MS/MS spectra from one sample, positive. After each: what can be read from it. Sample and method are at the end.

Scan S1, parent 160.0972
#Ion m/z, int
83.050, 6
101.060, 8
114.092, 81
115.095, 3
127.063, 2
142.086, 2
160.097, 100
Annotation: Ion C7H14NO3+, likely [M+H]+ of C7H13NO3; structure open. Confidence 0.96. Retention time: 36 s.
Assigned peaks: m/z 83.050 C5H7O+ (loss of C2H7NO2) | m/z 101.060 C5H9O2+ (loss of C2H5NO) | m/z 114.092 C6H12NO+ (loss of CH2O2) | m/z 160.097 C7H14NO3+ precursor
Ranked candidates for C7H13NO3 [M+H]+: Betonicine, C[N+]1(C)CC(O)CC1C(=O)[O-] (0.25) | 1-ethyl-4-hydroxypyrrolidine-2-carboxylic acid, CCN1CC(O)CC1C(=O)O (0.06) | 4-hydroxy-1-methylpiperidine-2-carboxylic acid, CN1CCC(O)CC1C(=O)O (0.03) | none of these (0.66)

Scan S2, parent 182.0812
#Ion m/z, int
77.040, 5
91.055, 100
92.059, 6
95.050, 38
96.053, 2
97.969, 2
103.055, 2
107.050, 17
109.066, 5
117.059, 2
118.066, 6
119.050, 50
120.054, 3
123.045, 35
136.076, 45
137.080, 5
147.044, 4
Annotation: Neutral formula C9H11NO3 ([M+H]+); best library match Tyrosine, SMILES NC(Cc1ccc(O)cc1)C(=O)O. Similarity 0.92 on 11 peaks. Retention time: 54 s.
Assigned peaks: m/z 77.040 C6H5+ phenyl | m/z 91.055 C7H7+ benzyl/tropylium | m/z 95.050 C6H7O+ from *c1ccc(O)cc1 | m/z 107.050 C7H7O+ hydroxybenzyl | m/z 109.066 C7H9O+ from *Cc1ccc(O)cc1 | m/z 119.050 C8H7O+ (loss of CH5NO2) | m/z 123.045 C7H7O2+ (loss of C2H5NO) | m/z 136.076 C8H10NO+ tyrosine immonium | m/z 147.044 C9H7O2+ (loss of H2O + NH3)

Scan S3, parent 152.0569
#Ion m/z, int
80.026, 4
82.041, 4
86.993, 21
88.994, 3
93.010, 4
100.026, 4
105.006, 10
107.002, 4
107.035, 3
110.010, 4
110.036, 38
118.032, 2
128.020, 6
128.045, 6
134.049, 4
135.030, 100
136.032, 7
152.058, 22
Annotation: Composition C5H6N5O+; not identified further. Confidence 1.00. Retention time: 67 s.
Assigned peaks: m/z 82.041 C3H4N3+ (loss of C2H2N2O) | m/z 110.036 C4H4N3O+ (loss of CH2N2) | m/z 135.030 C5H3N4O+ (loss of NH3) | m/z 152.058 C5H6N5O+ precursor

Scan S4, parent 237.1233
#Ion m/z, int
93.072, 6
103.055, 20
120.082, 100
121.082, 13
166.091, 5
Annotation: Ion C12H17N2O3+, likely [M+H]+ of C12H16N2O3; structure open. Class: Carboxylic acids and derivatives. Confidence 1.00. Retention time: 127 s.
Assigned peaks: m/z 103.055 C8H7+ (loss of C4H10N2O3) | m/z 120.082 C8H10N+ (loss of C4H7NO3)
Ranked candidates for C12H16N2O3 [M+H]+: Ala-phe, CC(N)C(=O)NC(Cc1ccccc1)C(=O)O (0.30) | beta-Ala-Phe, NCCC(=O)NC(Cc1ccccc1)C(=O)O (0.06) | none of these (0.64)

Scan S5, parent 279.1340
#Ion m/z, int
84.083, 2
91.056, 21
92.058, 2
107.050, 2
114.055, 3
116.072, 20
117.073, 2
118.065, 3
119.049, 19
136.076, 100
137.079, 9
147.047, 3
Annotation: C14H18N2O4, [M+H]+: tyrosyl-proline or an isomer (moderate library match). C(c1ccc(O)cc1)C(N)C(=O)N1CCCC1C(=O)O. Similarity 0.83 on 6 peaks. Retention time: 170 s.
Assigned peaks: m/z 114.055 C5H8NO2+ (loss of C9H11NO2) | m/z 118.065 C8H8N+ (loss of C6H11NO4) | m/z 119.049 C8H7O+ (loss of C6H12N2O3) | m/z 136.076 C8H10NO+ (loss of C6H9NO3)

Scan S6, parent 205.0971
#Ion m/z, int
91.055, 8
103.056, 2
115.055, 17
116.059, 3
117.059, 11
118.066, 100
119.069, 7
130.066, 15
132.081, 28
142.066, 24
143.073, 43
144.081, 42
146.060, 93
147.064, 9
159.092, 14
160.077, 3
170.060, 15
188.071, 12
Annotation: Tryptophan, C11H12N2O2, [M+H]+, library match (level 2). SMILES NC(Cc1c[nH]c2ccccc12)C(=O)O. (Organoheterocyclic compounds > Indoles and derivatives). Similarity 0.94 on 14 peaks. Retention time: 181 s.
Assigned peaks: m/z 91.055 C7H7+ (loss of C4H6N2O2) | m/z 115.055 C9H7+ (loss of C2H6N2O2) | m/z 118.066 C8H8N+ from *c1c[nH]c2ccccc12 | m/z 130.066 C9H8N+ indolylmethyl (quinolinium) | m/z 132.081 C9H10N+ from *Cc1c[nH]c2ccccc12 | m/z 142.066 C10H8N+ (loss of CH5NO2) | m/z 143.073 C10H9N+• | m/z 144.081 C10H10N+ (loss of CH3NO2) | m/z 146.060 C9H8NO+ (loss of C2H5NO) | m/z 159.092 C10H11N2+ tryptophan immonium | m/z 170.060 C11H8NO+ (loss of H2O + NH3) | m/z 188.071 C11H10NO2+ (loss of NH3)

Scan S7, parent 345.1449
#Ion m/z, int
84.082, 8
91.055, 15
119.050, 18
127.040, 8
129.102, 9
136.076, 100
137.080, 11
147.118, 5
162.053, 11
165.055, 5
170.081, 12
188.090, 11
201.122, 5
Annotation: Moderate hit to Tyr-Tyr, NC(Cc1ccc(O)cc1)C(=O)NC(Cc1ccc(O)cc1)C(=O)O; C18H20N2O5 as [M+H]+. The formula is firmer than the structure. (Organic acids and derivatives / Carboxylic acids and derivatives). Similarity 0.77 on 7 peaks. Retention time: 192 s.
Assigned peaks: m/z 91.055 C7H7+ | m/z 119.050 C8H7O+ | m/z 129.102 C6H13N2O+ | m/z 136.076 C8H10NO+ | m/z 165.055 C9H9O3+ (loss of C9H12N2O2)

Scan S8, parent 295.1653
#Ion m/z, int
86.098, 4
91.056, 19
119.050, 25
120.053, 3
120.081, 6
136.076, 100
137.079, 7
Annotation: H-Tyr-Leu-OH, CC(C)CC(NC(=O)C(N)Cc1ccc(O)cc1)C(=O)O or a close isomer (C15H22N2O4, [M+H]+). Class: Carboxylic acids and derivatives. Confidence 0.95. Retention time: 203 s.
Assigned peaks: m/z 119.050 C8H7O+ (loss of C7H16N2O3) | m/z 120.081 C8H10N+ (loss of C7H13NO4) | m/z 136.076 C8H10NO+ (loss of C7H13NO3)
Ranked candidates for C15H22N2O4 [M+H]+: H-Tyr-Leu-OH, CC(C)CC(NC(=O)C(N)Cc1ccc(O)cc1)C(=O)O (0.41) | H-Tyr-Ile-OH, CCC(C)C(NC(=O)C(N)Cc1ccc(O)cc1)C(=O)O (0.09) | none of these (0.50)

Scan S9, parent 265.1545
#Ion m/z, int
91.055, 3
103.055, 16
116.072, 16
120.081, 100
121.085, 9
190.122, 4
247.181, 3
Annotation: Ion C14H21N2O3+, likely [M+H]+ of C14H20N2O3; structure open. Confidence 0.98. Retention time: 210 s.
Assigned peaks: m/z 103.055 C8H7+ (loss of C6H14N2O3) | m/z 116.072 C5H10NO2+ (loss of C9H11NO) | m/z 120.081 C8H10N+ (loss of C6H11NO3)

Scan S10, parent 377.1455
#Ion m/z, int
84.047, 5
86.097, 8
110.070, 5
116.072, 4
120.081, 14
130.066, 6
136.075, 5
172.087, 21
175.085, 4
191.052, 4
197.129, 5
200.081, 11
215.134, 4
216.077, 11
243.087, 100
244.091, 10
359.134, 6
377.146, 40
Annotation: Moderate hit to Riboflavin, O=c1nc(O)c2nc3cc(C)c(C)cc3n(CC(O)C(O)C(O)CO)c-2n1; C17H20N4O6 as [M+H]+. The formula is firmer than the structure. Belongs to Organoheterocyclic compounds / Pteridines and derivatives. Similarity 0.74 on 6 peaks. Retention time: 227 s.
Assigned peaks: m/z 172.087 C10H10N3+ | m/z 200.081 C8H12N2O4+• | m/z 216.077 C11H10N3O2+ (loss of C6H11NO4) | m/z 243.087 C11H15O6+ (loss of C6H6N4) | m/z 377.146 C17H21N4O6+ precursor

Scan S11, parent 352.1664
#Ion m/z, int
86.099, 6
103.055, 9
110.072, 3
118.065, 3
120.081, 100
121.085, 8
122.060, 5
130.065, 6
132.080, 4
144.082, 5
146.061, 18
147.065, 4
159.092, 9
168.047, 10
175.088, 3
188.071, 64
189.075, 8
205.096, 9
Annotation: Formula C20H21N3O3, ion [M+H]+. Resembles H-phe-trp-oh (C(N)(Cc1ccccc1)C(=O)NC(Cc1c[nH]c2ccccc12)C(=O)O) but not peak for peak; possibly an isomer. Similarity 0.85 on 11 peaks. Retention time: 248 s.
Assigned peaks: m/z 103.055 C8H7+ | m/z 110.072 C5H8N3+ | m/z 120.081 C8H10N+ | m/z 130.065 C9H8N+ | m/z 132.080 C9H10N+ | m/z 144.082 C10H10N+ | m/z 146.061 C9H8NO+ | m/z 159.092 C10H11N2+ (loss of C10H11NO3) | m/z 175.088 C10H11N2O+ (loss of C10H11NO2) | m/z 188.071 C11H10NO2+ (loss of C9H12N2O)

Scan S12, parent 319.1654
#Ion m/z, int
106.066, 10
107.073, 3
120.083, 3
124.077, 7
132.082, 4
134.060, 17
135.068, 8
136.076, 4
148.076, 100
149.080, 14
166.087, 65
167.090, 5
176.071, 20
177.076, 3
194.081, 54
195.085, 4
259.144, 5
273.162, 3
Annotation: Ion C17H23N2O4+, likely [M+H]+ of C17H22N2O4; structure open. Confidence 0.88. Retention time: 274 s.
Assigned peaks: m/z 106.066 C7H8N+ | m/z 124.077 C7H10NO+ (loss of C10H13NO3) | m/z 134.060 C8H8NO+ (loss of C9H15NO3) | m/z 148.076 C9H10NO+ (loss of C8H13NO3) | m/z 166.087 C9H12NO2+ (loss of C8H11NO2) | m/z 176.071 C10H10NO2+ (loss of C7H13NO2) | m/z 194.081 C10H12NO3+ (loss of C7H11NO) | m/z 259.144 C15H19N2O2+ (loss of C2H4O2)

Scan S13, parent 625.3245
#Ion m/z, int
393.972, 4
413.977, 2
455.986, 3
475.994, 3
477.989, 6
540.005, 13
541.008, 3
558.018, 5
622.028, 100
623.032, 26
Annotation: No confident match or formula. Retention time: 283 s.

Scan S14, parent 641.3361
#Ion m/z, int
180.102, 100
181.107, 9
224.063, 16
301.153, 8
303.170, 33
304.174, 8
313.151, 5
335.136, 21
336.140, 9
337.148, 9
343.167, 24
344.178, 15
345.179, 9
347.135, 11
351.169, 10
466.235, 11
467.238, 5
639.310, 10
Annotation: Not annotated. Retention time: 347 s.

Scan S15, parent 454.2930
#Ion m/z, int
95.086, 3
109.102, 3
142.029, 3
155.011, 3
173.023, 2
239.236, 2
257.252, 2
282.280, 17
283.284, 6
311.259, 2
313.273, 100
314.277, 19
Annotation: lysophosphatidylethanolamine; LPE 16:0; C21H44NO7P; [M+H]+. Retention time: 387 s.
Assigned peaks: m/z 282.280 C18H36NO+ (loss of C3H9O6P) | m/z 313.273 C19H37O3+ (loss of C2H8NO4P)

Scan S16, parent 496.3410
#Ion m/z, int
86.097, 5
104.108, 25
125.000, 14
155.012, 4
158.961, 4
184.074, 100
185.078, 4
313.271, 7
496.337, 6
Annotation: lysophosphatidylcholine; LPC 16:0; C24H50NO7P; [M+H]+. Branching and the place of the chain on the backbone are not determined. Retention time: 394 s.
Assigned peaks: m/z 86.097 C5H12N+ | m/z 125.000 C2H6O4P+ | m/z 184.074 C5H15NO4P+ | m/z 496.337 C24H51NO7P+ precursor

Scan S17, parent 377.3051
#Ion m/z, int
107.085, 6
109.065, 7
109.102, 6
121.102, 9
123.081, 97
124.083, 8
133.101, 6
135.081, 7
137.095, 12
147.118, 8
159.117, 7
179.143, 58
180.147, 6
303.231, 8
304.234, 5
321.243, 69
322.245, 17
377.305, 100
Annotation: Composition C24H41O3+; not identified further. Confidence 0.99. Retention time: 475 s.
Assigned peaks: m/z 107.085 C8H11+ | m/z 109.065 C7H9O+ | m/z 109.102 C8H13+ | m/z 121.102 C9H13+ | m/z 123.081 C8H11O+ | m/z 133.101 C10H13+ | m/z 135.081 C9H11O+ | m/z 147.118 C11H15+ | m/z 159.117 C12H15+ | m/z 179.143 C12H19O+ (loss of C12H22O2) | m/z 321.243 C20H33O3+ (loss of C4H8) | m/z 377.305 C24H41O3+ precursor

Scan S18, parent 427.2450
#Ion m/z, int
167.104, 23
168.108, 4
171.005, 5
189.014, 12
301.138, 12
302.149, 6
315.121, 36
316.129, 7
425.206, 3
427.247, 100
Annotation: Ion C24H36NaO5+, likely [M+Na]+ of C24H36O5; structure open. Confidence 0.96. Retention time: 479 s.
Assigned peaks: m/z 167.104 C8H16NaO2+ | m/z 302.149 C16H23NaO4+• | m/z 315.121 C16H20NaO5+ (loss of C8H16) | m/z 316.129 C16H21NaO5+• | m/z 427.247 C24H36NaO5+ precursor
Ranked candidates for C24H36O5 [M+Na]+: CCCCC(CC)COC(=O)c1ccccc1C(=O)OCC(CC)CCC(C)=O (in silico) (0.08) | 2-O-octanoyl 1-O-octyl benzene-1,2-dicarboxylate, CCCCCCCCOC(=O)c1ccccc1C(=O)OC(=O)CCCCCCC (0.05) | none of these (0.87)

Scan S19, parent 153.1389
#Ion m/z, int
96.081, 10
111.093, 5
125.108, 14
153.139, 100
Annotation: Composition C9H17N2+; not identified further. Class: Azepanes. Confidence 1.00. Retention time: 588 s.
Assigned peaks: m/z 96.081 C6H10N+ (loss of C3H7N) | m/z 125.108 C7H13N2+ (loss of C2H4) | m/z 153.139 C9H17N2+ precursor

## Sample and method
Sample origin: Kyphosus hawaiiensis
Mass spectrometer: maXis
Preparation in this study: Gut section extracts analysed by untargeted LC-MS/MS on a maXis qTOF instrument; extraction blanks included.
Sample metadata: treatment: Gracilaria diet; material: hindgut; setting: farmed
Study: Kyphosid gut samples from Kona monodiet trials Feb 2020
Tags: fish, seaweed, digestion, metabolomics
MassIVE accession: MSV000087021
